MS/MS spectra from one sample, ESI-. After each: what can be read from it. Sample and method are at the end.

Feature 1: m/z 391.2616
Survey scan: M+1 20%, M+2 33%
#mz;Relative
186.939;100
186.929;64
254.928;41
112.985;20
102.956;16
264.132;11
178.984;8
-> Not annotated. Retention time: 6.0 min. CE 30.

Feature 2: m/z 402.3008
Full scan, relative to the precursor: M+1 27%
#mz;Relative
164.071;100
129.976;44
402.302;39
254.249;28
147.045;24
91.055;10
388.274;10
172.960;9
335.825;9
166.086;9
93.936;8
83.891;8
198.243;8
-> Ion formula C25H40NO3-; adduct and structure open. Class: Carboxylic acids and derivatives. Confidence 1.00. Retention time: 6.2 min. CE 30.

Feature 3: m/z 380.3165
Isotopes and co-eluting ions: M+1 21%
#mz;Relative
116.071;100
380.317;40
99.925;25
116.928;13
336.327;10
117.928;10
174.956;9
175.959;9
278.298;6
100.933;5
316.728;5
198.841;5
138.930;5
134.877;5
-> Likely formula C23H43NO3 ([M-H]-, ion C23H42NO3-). Class: Carboxylic acids and derivatives. Confidence 0.98. Retention time: 6.3 min. CE 30.

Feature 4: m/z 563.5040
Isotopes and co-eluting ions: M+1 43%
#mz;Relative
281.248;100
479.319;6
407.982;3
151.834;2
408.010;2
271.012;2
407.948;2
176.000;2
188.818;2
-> Ion formula C36H67O4-; adduct and structure open. Confidence 0.95. Retention time: 7.2 min. CE 30.

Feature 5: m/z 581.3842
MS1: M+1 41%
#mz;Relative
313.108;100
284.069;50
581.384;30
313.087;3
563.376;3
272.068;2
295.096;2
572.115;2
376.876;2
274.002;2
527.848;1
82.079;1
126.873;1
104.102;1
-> C36H53O6- fits the precursor and fragments; [M-H]- of C36H54O6. Structure not assigned. Retention time: 7.7 min. CE 30.

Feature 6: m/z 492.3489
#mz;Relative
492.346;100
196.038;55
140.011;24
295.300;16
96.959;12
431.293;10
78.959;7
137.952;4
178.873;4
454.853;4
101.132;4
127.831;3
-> Ion formula C25H51NO6P-; adduct and structure open. Confidence 0.98. Retention time: 7.8 min. CE 30.

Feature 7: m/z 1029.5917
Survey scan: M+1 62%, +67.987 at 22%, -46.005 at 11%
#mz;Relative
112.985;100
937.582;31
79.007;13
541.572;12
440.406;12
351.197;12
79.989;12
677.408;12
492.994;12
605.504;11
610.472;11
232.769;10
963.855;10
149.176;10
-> Ion formula C58H84F3O12-; adduct and structure open. Class: Benzene and substituted derivatives. This ion alone may not settle the call. Confidence 0.94. Retention time: 8.6 min. CE 30.

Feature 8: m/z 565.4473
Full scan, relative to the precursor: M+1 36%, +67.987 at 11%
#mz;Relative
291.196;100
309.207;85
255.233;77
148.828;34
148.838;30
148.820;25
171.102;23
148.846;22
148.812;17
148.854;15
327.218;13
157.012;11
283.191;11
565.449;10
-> Ion formula C34H61O6-; adduct and structure open. Confidence 0.96. Retention time: 8.7 min. CE 30.

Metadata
Organism: Helicoverpa armigera
MS platform: Thermo Fusion Tribrid Orbitrap
Preparation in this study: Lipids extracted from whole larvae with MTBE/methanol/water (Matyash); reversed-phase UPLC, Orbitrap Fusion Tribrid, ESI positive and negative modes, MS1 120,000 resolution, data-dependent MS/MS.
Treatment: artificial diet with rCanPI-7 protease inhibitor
Medium: artificial diet
Method: negative mode
Time: early response (0.5-6 h)
Material: whole larvae
Data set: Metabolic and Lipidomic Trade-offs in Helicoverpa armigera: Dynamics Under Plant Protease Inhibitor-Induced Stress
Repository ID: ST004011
